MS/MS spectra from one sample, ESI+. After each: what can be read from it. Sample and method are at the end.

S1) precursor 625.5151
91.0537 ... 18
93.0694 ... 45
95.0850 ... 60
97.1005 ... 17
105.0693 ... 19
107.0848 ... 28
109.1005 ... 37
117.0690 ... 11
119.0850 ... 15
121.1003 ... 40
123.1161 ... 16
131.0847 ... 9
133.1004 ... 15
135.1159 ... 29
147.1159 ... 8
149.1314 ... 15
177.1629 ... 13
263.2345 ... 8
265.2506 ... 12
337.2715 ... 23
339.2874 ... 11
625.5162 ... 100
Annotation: C41H69O4+; most likely C41H70O5 as [M+H-H2O]+. No structure assigned. Class: Glycerolipids. Estimated probability 0.94. RT 2970 s.

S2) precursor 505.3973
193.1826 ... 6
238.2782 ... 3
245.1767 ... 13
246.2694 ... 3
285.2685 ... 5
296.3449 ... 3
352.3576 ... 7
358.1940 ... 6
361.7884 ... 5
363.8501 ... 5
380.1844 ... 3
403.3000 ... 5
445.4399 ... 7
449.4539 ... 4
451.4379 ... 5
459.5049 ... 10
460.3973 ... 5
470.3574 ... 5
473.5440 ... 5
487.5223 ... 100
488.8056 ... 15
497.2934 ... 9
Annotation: Unknown. RT 2973 s.

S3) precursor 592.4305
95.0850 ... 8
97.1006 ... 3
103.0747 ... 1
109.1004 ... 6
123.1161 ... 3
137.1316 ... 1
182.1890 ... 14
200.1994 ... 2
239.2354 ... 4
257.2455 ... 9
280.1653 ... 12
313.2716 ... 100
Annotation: Peaks explained: 313.2716 C19H37O3+, 280.1653 C12H27NO4P+, 257.2455 C16H33O2+, 182.1890 C12H24N+, 109.1004 C8H13+, 95.0850 C7H11+. C31H63NO7P+; most likely C31H62NO7P as [M+H]+. No structure assigned. Class: Glycerophospholipids. Estimated probability 0.97. RT 2858 s.

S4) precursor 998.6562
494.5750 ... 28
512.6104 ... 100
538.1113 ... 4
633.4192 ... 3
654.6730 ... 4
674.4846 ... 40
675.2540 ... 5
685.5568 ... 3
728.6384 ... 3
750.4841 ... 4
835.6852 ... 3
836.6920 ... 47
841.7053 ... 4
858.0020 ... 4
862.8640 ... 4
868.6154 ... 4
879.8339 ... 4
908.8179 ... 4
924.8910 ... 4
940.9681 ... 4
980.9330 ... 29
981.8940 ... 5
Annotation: Unknown. RT 2910 s.

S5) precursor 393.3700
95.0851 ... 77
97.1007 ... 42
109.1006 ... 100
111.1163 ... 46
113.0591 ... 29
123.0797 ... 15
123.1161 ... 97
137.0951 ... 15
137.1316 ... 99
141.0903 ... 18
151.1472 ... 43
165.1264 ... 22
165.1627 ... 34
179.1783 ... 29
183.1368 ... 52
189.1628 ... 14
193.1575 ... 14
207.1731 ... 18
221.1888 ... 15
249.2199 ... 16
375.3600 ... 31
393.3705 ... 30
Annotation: Main product ions: 137.1316 C10H17+, 109.1006 C8H13+. Tentative composition C26H49O2+. Estimated probability 0.82. RT 2871 s.

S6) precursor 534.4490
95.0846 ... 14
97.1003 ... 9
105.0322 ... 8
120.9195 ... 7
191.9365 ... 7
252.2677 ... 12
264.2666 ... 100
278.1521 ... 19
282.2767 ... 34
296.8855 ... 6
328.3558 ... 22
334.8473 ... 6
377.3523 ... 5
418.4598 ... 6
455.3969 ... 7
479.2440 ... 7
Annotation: Ion formula C33H60NO4+; adduct and structure open. Estimated probability 0.95. RT 3001 s.

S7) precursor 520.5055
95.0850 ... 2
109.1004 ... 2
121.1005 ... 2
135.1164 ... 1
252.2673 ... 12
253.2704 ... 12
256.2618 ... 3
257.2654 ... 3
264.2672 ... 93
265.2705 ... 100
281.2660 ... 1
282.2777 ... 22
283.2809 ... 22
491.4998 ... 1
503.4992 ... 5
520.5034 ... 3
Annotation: Fragments: 282.2777 C18H36NO+, 264.2672 C18H34N+, 252.2673 C17H34N+. ceramide; Cer 18:1;O2/16:0; C34H67NO3; [M+H-H2O]+. Double-bond positions are not determined. RT 3085 s.

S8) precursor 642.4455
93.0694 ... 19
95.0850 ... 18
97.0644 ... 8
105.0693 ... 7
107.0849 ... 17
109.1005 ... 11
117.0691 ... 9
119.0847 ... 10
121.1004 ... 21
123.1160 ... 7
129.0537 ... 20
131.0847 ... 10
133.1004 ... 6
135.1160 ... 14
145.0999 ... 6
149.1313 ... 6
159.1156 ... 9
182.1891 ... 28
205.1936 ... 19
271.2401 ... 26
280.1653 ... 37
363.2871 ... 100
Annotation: Assigned ions: 363.2871 C23H39O3+, 280.1653 C12H27NO4P+. Ion formula C35H65NO7P+; adduct and structure open. Class: Glycerophospholipids. Estimated probability 1.00. RT 2893 s.

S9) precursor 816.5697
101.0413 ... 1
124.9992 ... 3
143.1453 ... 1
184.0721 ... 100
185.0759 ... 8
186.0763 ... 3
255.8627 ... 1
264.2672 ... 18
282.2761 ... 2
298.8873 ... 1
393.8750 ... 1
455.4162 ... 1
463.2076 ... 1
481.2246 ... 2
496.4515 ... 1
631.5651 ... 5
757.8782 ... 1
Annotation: Peaks explained: 631.5651 C41H75O4+, 264.2672 C18H34N+, 184.0721 C5H15NO4P+. [M+H]+ of PS 38:2, C44H82NO10P. Estimated probability 0.92. RT 2832 s.

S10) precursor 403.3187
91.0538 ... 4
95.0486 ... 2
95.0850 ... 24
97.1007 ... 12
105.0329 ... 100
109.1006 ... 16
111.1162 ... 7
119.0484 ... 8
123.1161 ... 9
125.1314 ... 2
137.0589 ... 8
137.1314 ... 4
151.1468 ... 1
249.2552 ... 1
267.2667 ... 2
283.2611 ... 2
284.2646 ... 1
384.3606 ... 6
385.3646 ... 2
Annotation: Main product ions: 123.1161 C9H15+, 119.0484 C8H7O+, 109.1006 C8H13+, 105.0329 C7H5O+, 97.1007 C7H13+, 95.0850 C7H11+. Ion formula C26H43O3+; adduct and structure open. Estimated probability 0.99. RT 3006 s.

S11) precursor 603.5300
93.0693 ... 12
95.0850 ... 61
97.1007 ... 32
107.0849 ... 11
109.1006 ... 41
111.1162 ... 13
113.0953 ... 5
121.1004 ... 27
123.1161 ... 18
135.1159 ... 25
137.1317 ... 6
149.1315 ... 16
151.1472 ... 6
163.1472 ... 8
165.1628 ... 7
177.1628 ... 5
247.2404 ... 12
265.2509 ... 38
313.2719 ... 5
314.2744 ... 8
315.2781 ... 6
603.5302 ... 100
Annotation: Main product ions: 109.1006 C8H13+, 95.0850 C7H11+. C39H71O4+; most likely C39H72O5 as [M+H-H2O]+. No structure assigned. Class: Glycerolipids. Estimated probability 0.95. RT 3057 s.

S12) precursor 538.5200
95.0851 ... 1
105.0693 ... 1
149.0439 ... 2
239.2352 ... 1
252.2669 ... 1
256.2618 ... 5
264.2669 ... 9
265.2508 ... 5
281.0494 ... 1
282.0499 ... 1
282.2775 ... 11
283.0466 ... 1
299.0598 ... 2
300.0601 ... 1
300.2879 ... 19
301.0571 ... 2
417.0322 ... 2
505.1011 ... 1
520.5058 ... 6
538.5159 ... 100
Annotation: Fragments: 520.5058 C34H66NO2+, 300.2879 C18H38NO2+, 282.2775 C18H36NO+, 264.2669 C18H34N+. C34H68NO3+; most likely C34H67NO3 as [M+H]+. No structure assigned. Estimated probability 0.92. RT 2961 s.

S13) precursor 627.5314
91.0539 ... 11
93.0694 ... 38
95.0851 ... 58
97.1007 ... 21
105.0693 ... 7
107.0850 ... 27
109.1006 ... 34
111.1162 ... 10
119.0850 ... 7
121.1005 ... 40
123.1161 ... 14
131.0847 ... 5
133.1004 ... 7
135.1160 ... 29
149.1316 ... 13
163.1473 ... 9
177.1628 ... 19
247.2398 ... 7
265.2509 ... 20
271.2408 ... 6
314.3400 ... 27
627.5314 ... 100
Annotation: Fragment formulas: 135.1160 C10H15+, 121.1005 C9H13+, 109.1006 C8H13+, 107.0850 C8H11+, 95.0851 C7H11+, 93.0694 C7H9+. C41H71O4+; most likely C41H72O5 as [M+H-H2O]+. No structure assigned. Class: Glycerolipids. Estimated probability 0.99. RT 3014 s.

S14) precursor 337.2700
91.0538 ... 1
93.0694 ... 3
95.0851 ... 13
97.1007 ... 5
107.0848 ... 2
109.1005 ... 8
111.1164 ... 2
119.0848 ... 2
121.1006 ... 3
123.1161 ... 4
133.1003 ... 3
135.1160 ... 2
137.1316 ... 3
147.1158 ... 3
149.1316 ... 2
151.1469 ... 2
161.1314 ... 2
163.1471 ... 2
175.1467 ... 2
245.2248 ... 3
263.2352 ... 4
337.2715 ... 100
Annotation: Fragments: 109.1005 C8H13+, 97.1007 C7H13+, 95.0851 C7H11+. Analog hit: FA 18:2 ethyl ester | [M+H]+ | delta +27.9949 | +CO. (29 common, 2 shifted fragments) So [M+H]+ of C21H36O3. The scaffold is a hypothesis. RT 2822 s.

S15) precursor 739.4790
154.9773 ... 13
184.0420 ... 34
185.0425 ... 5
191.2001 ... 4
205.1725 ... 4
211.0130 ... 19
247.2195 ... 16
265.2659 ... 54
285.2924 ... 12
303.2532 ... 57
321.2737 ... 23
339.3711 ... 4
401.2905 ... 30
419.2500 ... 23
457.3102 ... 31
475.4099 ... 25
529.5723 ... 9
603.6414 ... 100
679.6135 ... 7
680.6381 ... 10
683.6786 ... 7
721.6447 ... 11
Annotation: Unassigned. RT 2993 s.

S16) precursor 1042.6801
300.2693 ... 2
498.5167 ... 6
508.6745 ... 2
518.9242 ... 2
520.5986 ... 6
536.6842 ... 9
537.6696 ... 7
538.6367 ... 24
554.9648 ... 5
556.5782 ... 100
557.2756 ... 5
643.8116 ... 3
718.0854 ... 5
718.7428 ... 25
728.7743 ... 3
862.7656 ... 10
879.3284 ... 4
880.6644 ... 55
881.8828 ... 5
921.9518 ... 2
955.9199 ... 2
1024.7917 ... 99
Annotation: Unknown. RT 3001 s.

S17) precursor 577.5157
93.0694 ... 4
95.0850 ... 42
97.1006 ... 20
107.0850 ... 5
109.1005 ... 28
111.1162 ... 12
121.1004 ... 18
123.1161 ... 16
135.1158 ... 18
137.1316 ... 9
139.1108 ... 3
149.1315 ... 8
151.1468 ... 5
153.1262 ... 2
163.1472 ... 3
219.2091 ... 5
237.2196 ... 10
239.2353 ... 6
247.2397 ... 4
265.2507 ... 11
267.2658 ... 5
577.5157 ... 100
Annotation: Assigned ions: 135.1158 C10H15+, 109.1005 C8H13+, 97.1006 C7H13+, 95.0850 C7H11+. Ion formula C37H69O4+; adduct and structure open. Estimated probability 1.00. RT 3086 s.

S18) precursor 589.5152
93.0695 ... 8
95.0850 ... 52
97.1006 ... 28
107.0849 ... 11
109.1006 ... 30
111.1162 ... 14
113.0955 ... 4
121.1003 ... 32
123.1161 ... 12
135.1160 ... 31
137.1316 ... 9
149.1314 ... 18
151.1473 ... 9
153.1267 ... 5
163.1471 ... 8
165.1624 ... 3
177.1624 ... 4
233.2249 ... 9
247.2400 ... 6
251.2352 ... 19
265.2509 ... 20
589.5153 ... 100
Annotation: Main product ions: 135.1160 C10H15+, 121.1003 C9H13+, 95.0850 C7H11+. C38H69O4+; most likely C38H70O5 as [M+H-H2O]+. No structure assigned. Class: Glycerolipids. Estimated probability 0.94. RT 2968 s.

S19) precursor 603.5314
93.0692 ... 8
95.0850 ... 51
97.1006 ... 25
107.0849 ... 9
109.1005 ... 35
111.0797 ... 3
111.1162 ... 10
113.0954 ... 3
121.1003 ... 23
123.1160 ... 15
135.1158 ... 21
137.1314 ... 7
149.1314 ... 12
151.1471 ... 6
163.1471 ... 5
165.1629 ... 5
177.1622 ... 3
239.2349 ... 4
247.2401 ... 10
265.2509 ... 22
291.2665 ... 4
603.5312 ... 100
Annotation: Assigned ions: 121.1003 C9H13+, 109.1005 C8H13+, 97.1006 C7H13+, 95.0850 C7H11+. Ion formula C39H71O4+; adduct and structure open. Class: Glycerolipids. Estimated probability 1.00. RT 3120 s.

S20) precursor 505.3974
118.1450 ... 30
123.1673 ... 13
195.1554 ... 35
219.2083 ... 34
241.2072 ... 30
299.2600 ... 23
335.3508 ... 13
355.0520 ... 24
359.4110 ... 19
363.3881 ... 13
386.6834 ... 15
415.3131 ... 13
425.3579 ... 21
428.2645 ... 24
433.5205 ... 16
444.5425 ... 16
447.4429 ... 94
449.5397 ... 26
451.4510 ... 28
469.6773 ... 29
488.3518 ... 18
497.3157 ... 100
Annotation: No confident match or formula. RT 2908 s.

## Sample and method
Organism or sample type: Homo sapiens
Acquired on: LTQ Orbitrap Velos
Study design: Lipidomics of primary human airway epithelial cells infected with recombinant icMERS-CoV or mock-treated, sampled over a 0 to 48 h time course. The design compares infected with time-matched mock cells to define the host lipid response.
Preparation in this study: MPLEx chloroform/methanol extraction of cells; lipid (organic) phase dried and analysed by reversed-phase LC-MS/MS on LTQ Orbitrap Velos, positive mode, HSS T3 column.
This injection: treatment: icMERS-CoV infection; method: lipidomics, positive mode, LC-MS/MS, LTQ Orbitrap Velos; time: 48 h; extract: MPLEx chloroform/methanol, lipid phase; material: primary human airway epithelial cells
Study: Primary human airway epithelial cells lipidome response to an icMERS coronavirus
Tags: omics, lipidomics, MERS-CoV, CoronaMassKB
Repository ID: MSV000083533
